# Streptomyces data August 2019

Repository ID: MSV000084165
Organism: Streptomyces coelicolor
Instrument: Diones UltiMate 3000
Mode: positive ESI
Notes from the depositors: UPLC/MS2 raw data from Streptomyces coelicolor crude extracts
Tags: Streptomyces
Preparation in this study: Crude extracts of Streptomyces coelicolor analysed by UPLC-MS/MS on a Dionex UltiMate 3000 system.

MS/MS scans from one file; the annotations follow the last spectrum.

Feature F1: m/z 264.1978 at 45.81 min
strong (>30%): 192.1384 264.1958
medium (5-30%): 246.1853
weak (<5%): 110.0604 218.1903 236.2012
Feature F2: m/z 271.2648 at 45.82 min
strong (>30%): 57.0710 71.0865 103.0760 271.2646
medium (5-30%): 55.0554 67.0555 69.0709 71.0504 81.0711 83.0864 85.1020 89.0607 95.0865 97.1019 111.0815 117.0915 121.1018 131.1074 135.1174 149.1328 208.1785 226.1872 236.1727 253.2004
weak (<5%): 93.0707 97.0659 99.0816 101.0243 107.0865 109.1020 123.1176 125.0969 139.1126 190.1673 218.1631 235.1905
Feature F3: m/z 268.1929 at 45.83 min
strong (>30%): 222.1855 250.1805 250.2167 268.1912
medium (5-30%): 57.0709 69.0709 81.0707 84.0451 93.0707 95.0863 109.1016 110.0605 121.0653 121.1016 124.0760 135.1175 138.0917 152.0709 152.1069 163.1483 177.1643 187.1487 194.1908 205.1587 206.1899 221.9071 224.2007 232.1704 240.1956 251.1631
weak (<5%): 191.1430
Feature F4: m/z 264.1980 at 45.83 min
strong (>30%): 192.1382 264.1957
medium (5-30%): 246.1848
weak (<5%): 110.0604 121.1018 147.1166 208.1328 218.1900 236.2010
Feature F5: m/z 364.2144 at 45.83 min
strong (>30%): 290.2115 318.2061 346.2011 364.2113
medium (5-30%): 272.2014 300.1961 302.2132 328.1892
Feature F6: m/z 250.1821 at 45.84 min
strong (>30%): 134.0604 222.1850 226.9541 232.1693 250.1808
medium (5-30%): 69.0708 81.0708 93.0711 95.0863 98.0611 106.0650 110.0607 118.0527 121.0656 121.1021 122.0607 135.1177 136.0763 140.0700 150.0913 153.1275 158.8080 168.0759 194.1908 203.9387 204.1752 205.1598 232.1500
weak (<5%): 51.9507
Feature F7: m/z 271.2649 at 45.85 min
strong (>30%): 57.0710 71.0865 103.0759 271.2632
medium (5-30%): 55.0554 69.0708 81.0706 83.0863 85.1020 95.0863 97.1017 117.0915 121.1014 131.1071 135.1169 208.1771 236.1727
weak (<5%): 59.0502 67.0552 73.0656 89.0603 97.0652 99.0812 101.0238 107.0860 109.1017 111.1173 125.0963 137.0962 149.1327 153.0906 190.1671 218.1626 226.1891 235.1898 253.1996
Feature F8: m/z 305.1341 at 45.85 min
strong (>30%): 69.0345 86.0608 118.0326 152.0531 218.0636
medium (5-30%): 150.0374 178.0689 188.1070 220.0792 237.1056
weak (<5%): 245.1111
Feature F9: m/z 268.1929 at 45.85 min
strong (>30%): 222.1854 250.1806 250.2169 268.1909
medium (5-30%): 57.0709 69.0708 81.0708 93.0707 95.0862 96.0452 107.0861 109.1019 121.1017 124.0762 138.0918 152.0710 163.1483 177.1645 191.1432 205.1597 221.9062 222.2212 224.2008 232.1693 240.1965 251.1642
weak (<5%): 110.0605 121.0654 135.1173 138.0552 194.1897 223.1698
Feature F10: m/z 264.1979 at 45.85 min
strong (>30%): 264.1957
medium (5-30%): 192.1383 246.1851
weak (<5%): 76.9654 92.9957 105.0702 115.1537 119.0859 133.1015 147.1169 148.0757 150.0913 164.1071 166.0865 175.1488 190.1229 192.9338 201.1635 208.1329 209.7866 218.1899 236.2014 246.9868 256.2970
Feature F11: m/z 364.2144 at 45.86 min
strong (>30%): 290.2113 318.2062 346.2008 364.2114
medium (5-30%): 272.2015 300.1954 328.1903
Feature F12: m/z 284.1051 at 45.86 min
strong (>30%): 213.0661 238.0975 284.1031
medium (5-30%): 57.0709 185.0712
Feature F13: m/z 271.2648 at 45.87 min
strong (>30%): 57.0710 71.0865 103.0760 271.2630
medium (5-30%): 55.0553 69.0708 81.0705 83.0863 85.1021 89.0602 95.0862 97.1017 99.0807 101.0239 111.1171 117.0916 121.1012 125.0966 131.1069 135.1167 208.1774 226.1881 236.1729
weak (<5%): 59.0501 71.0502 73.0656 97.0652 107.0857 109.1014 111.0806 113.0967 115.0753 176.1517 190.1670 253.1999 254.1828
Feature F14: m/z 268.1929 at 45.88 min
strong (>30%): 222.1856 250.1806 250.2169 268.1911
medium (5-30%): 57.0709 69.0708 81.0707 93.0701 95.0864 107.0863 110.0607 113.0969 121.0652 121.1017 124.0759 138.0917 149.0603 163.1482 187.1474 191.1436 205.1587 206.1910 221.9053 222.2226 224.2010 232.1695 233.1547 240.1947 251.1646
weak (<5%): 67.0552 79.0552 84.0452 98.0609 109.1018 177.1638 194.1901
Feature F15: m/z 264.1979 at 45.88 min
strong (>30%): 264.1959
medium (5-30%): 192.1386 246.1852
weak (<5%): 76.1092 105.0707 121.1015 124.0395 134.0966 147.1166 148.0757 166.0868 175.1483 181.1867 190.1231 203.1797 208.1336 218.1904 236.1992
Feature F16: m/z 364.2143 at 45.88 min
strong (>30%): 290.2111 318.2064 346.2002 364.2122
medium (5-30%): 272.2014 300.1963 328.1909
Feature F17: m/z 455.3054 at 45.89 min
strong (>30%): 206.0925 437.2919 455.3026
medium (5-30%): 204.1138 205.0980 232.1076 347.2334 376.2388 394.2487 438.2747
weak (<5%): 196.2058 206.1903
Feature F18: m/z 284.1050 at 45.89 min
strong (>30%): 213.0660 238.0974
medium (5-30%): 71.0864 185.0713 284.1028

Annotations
F1 (264.1978): Ion formula probably C16H26NO2+.
Fragment ions: 110.0604 C6H8NO+ | 192.1384 C12H18NO+ | 218.1903 C15H24N+ | 236.2012 C15H26NO+ | 246.1853 C16H24NO+ | 264.1958 C16H26NO2+ precursor
F2 (271.2648): Ion C17H35O2+, likely [M+H]+ of C17H34O2; structure open. Likely class: Fatty Acyls.
Fragment ions: 55.0554 C4H7+ | 57.0710 C4H9+ | 69.0709 C5H9+ | 71.0865 C5H11+ | 81.0711 C6H9+ | 83.0864 C6H11+ | 85.1020 C6H13+ | 93.0707 C7H9+ | 95.0865 C7H11+ | 97.0659 C6H9O+ | 97.1019 C7H13+ | 99.0816 C6H11O+ | 103.0760 C5H11O2+ | 107.0865 C8H11+ | 109.1020 C8H13+ | 111.0815 C7H11O+ | 117.0915 C6H13O2+ | 121.1018 C9H13+ | 123.1176 C9H15+ | 125.0969 C8H13O+ | 131.1074 C7H15O2+ | 135.1174 C10H15+ | 139.1126 C9H15O+ | 149.1328 C11H17+ | 271.2646 C17H35O2+ precursor
Ranked candidates for C17H34O2 [M+H]+: Methyl hexadecanoate, CCCCCCCCCCCCCCCC(=O)OC: 38% | not listed: 62%
F3 (268.1929): Composition C15H26NO3+; not identified further.
Fragment ions: 57.0709 C4H9+ | 69.0709 C5H9+ | 81.0707 C6H9+ | 84.0451 C4H6NO+ | 93.0707 C7H9+ | 95.0863 C7H11+ | 109.1016 C8H13+ | 110.0605 C6H8NO+ | 121.0653 C8H9O+ | 121.1016 C9H13+ | 124.0760 C7H10NO+ | 135.1175 C10H15+ | 138.0917 C8H12NO+ | 152.0709 C8H10NO2+ | 152.1069 C9H14NO+ | 163.1483 C12H19+ | 177.1643 C13H21+ | 187.1487 C14H19+ | 191.1430 C13H19O+ | 194.1908 C13H24N+ | 205.1587 C14H21O+ | 206.1899 C14H24N+ | 222.1855 C14H24NO+ | 224.2007 C14H26NO+ | 232.1704 C15H22NO+ | 240.1956 C14H26NO2+ | 250.1805 C15H24NO2+ | 268.1912 C15H26NO3+ precursor
F4 (264.1980): Ion formula probably C16H26NO2+.
Fragment ions: 110.0604 C6H8NO+ | 121.1018 C9H13+ | 147.1166 C11H15+ | 192.1382 C12H18NO+ | 208.1328 C12H18NO2+ | 218.1900 C15H24N+ | 236.2010 C15H26NO+ | 246.1848 C16H24NO+ | 264.1957 C16H26NO2+ precursor
F5 (364.2144): Ion C20H30NO5+, likely [M+H]+ of C20H29NO5; structure open.
Fragment ions: 272.2014 C18H26NO+ | 290.2115 C18H28NO2+ | 300.1961 C19H26NO2+ | 302.2132 C19H28NO2+ | 318.2061 C19H28NO3+ | 346.2011 C20H28NO4+ | 364.2113 C20H30NO5+ precursor
Ranked candidates for C20H29NO5 [M+H]+: CCCCCCCCCCCC1=C(O)C(=O)C2=C(NC(C(=O)O)C2)C1=O (in silico): 16% | not listed: 84%
F6 (250.1821): Composition C15H24NO2+; not identified further.
Fragment ions: 69.0708 C5H9+ | 81.0708 C6H9+ | 93.0711 C7H9+ | 95.0863 C7H11+ | 98.0611 C5H8NO+ | 106.0650 C7H8N+ | 110.0607 C6H8NO+ | 121.0656 C8H9O+ | 121.1021 C9H13+ | 122.0607 C7H8NO+ | 134.0604 C8H8NO+ | 135.1177 C10H15+ | 136.0763 C8H10NO+ | 150.0913 C9H12NO+ | 153.1275 C10H17O+ | 194.1908 C13H24N+ | 204.1752 C14H22N+ | 205.1598 C14H21O+ | 222.1850 C14H24NO+ | 232.1693 C15H22NO+ | 250.1808 C15H24NO2+ precursor
F7 (271.2649): Ion C17H35O2+, likely [M+H]+ of C17H34O2; structure open. Likely class: Fatty Acyls.
Fragment ions: 55.0554 C4H7+ | 57.0710 C4H9+ | 59.0502 C3H7O+ | 67.0552 C5H7+ | 69.0708 C5H9+ | 71.0865 C5H11+ | 73.0656 C4H9O+ | 81.0706 C6H9+ | 83.0863 C6H11+ | 85.1020 C6H13+ | 95.0863 C7H11+ | 97.0652 C6H9O+ | 97.1017 C7H13+ | 99.0812 C6H11O+ | 103.0759 C5H11O2+ | 107.0860 C8H11+ | 109.1017 C8H13+ | 111.1173 C8H15+ | 117.0915 C6H13O2+ | 121.1014 C9H13+ | 125.0963 C8H13O+ | 131.1071 C7H15O2+ | 135.1169 C10H15+ | 149.1327 C11H17+ | 271.2632 C17H35O2+ precursor
Ranked candidates for C17H34O2 [M+H]+: Methyl hexadecanoate, CCCCCCCCCCCCCCCC(=O)OC: 37% | not listed: 63%
F8 (305.1341): Composition C16H21N2O2S+; not identified further.
Fragment ions: 69.0345 C4H5O+ | 86.0608 C4H8NO+ | 118.0326 C4H8NOS+ | 150.0374 C8H8NS+ | 152.0531 C8H10NS+ | 178.0689 C10H12NS+ | 188.1070 C12H14NO+ | 218.0636 C12H12NOS+ | 220.0792 C12H14NOS+ | 237.1056 C12H17N2OS+ | 245.1111 C14H17N2S+
F9 (268.1929): Composition C15H26NO3+; not identified further.
Fragment ions: 57.0709 C4H9+ | 69.0708 C5H9+ | 81.0708 C6H9+ | 93.0707 C7H9+ | 95.0862 C7H11+ | 96.0452 C5H6NO+ | 107.0861 C8H11+ | 109.1019 C8H13+ | 110.0605 C6H8NO+ | 121.0654 C8H9O+ | 121.1017 C9H13+ | 124.0762 C7H10NO+ | 135.1173 C10H15+ | 138.0552 C7H8NO2+ | 138.0918 C8H12NO+ | 152.0710 C8H10NO2+ | 163.1483 C12H19+ | 177.1645 C13H21+ | 191.1432 C13H19O+ | 205.1597 C14H21O+ | 222.1854 C14H24NO+ | 223.1698 C14H23O2+ | 224.2008 C14H26NO+ | 232.1693 C15H22NO+ | 240.1965 C14H26NO2+ | 250.1806 C15H24NO2+ | 251.1642 C15H23O3+ | 268.1909 C15H26NO3+ precursor
F10 (264.1979): Composition C16H26NO2+; not identified further.
Fragment ions: 105.0702 C8H9+ | 119.0859 C9H11+ | 133.1015 C10H13+ | 147.1169 C11H15+ | 148.0757 C9H10NO+ | 150.0913 C9H12NO+ | 164.1071 C10H14NO+ | 166.0865 C9H12NO2+ | 175.1488 C13H19+ | 190.1229 C12H16NO+ | 192.1383 C12H18NO+ | 201.1635 C15H21+ | 208.1329 C12H18NO2+ | 218.1899 C15H24N+ | 236.2014 C15H26NO+ | 246.1851 C16H24NO+ | 264.1957 C16H26NO2+ precursor
F11 (364.2144): Ion C20H30NO5+, likely [M+H]+ of C20H29NO5; structure open.
Fragment ions: 272.2015 C18H26NO+ | 290.2113 C18H28NO2+ | 300.1954 C19H26NO2+ | 318.2062 C19H28NO3+ | 328.1903 C20H26NO3+ | 346.2008 C20H28NO4+ | 364.2114 C20H30NO5+ precursor
Ranked candidates for C20H29NO5 [M+H]+: CCCCCCCCCCCC1=C(O)C(=O)C2=C(NC(C(=O)O)C2)C1=O (in silico): 16% | not listed: 84%
F12 (284.1051): Ion C15H14N3O3+, likely [M+H]+ of C15H13N3O3; structure open.
Fragment ions: 185.0712 C11H9N2O+ | 213.0661 C12H9N2O2+ | 238.0975 C14H12N3O+ | 284.1031 C15H14N3O3+ precursor
Ranked candidates for C15H13N3O3 [M+H]+: 2-(9H-pyrido[3,4-b]indole-3-carbonylamino)propanoic acid, CC(NC(=O)c1cc2c(cn1)[nH]c1ccccc12)C(=O)O: 29% | CC(NC(=O)c1nccc2c1[nH]c1ccccc12)C(=O)O (in silico): 15% | not listed: 56%
F13 (271.2648): Ion C17H35O2+, likely [M+H]+ of C17H34O2; structure open. Likely class: Fatty Acyls.
Fragment ions: 55.0553 C4H7+ | 57.0710 C4H9+ | 59.0501 C3H7O+ | 69.0708 C5H9+ | 71.0502 C4H7O+ | 71.0865 C5H11+ | 73.0656 C4H9O+ | 81.0705 C6H9+ | 83.0863 C6H11+ | 85.1021 C6H13+ | 95.0862 C7H11+ | 97.0652 C6H9O+ | 97.1017 C7H13+ | 99.0807 C6H11O+ | 103.0760 C5H11O2+ | 107.0857 C8H11+ | 109.1014 C8H13+ | 111.0806 C7H11O+ | 111.1171 C8H15+ | 113.0967 C7H13O+ | 115.0753 C6H11O2+ | 117.0916 C6H13O2+ | 121.1012 C9H13+ | 125.0966 C8H13O+ | 131.1069 C7H15O2+ | 135.1167 C10H15+ | 271.2630 C17H35O2+ precursor
Ranked candidates for C17H34O2 [M+H]+: Methyl hexadecanoate, CCCCCCCCCCCCCCCC(=O)OC: 37% | not listed: 63%
F14 (268.1929): Composition C15H26NO3+; not identified further.
Fragment ions: 57.0709 C4H9+ | 67.0552 C5H7+ | 69.0708 C5H9+ | 79.0552 C6H7+ | 81.0707 C6H9+ | 84.0452 C4H6NO+ | 93.0701 C7H9+ | 95.0864 C7H11+ | 98.0609 C5H8NO+ | 107.0863 C8H11+ | 109.1018 C8H13+ | 110.0607 C6H8NO+ | 113.0969 C7H13O+ | 121.0652 C8H9O+ | 121.1017 C9H13+ | 124.0759 C7H10NO+ | 138.0917 C8H12NO+ | 163.1482 C12H19+ | 177.1638 C13H21+ | 191.1436 C13H19O+ | 194.1901 C13H24N+ | 205.1587 C14H21O+ | 206.1910 C14H24N+ | 222.1856 C14H24NO+ | 224.2010 C14H26NO+ | 232.1695 C15H22NO+ | 233.1547 C15H21O2+ | 250.1806 C15H24NO2+ | 251.1646 C15H23O3+ | 268.1911 C15H26NO3+ precursor
F15 (264.1979): Ion C16H26NO2+, likely [M+H]+ of C16H25NO2; structure open.
Fragment ions: 105.0707 C8H9+ | 121.1015 C9H13+ | 124.0395 C6H6NO2+ | 134.0966 C9H12N+ | 147.1166 C11H15+ | 148.0757 C9H10NO+ | 166.0868 C9H12NO2+ | 175.1483 C13H19+ | 190.1231 C12H16NO+ | 192.1386 C12H18NO+ | 203.1797 C15H23+ | 208.1336 C12H18NO2+ | 218.1904 C15H24N+ | 246.1852 C16H24NO+ | 264.1959 C16H26NO2+ precursor
F16 (364.2143): Ion C20H30NO5+, likely [M+H]+ of C20H29NO5; structure open.
Fragment ions: 272.2014 C18H26NO+ | 290.2111 C18H28NO2+ | 300.1963 C19H26NO2+ | 318.2064 C19H28NO3+ | 328.1909 C20H26NO3+ | 346.2002 C20H28NO4+ | 364.2122 C20H30NO5+ precursor
Ranked candidates for C20H29NO5 [M+H]+: CCCCCCCCCCCC1=C(O)C(=O)C2=C(NC(C(=O)O)C2)C1=O (in silico): 16% | not listed: 84%
F17 (455.3054): Composition C26H39N4O3+; not identified further.
Fragment ions: 196.2058 C13H26N+ | 204.1138 C11H14N3O+ | 205.0980 C11H13N2O2+ | 206.0925 C10H12N3O2+ | 206.1903 C14H24N+ | 232.1076 C12H14N3O2+ | 347.2334 C20H31N2O3+ | 376.2388 C24H30N3O+ | 394.2487 C24H32N3O2+ | 437.2919 C26H37N4O2+ | 438.2747 C26H36N3O3+ | 455.3026 C26H39N4O3+ precursor
F18 (284.1050): Ion C15H14N3O3+, likely [M+H]+ of C15H13N3O3; structure open.
Fragment ions: 185.0713 C11H9N2O+ | 213.0660 C12H9N2O2+ | 238.0974 C14H12N3O+ | 284.1028 C15H14N3O3+ precursor
Ranked candidates for C15H13N3O3 [M+H]+: 2-(9H-pyrido[3,4-b]indole-3-carbonylamino)propanoic acid, CC(NC(=O)c1cc2c(cn1)[nH]c1ccccc12)C(=O)O: 29% | CC(NC(=O)c1nccc2c1[nH]c1ccccc12)C(=O)O (in silico): 15% | not listed: 56%
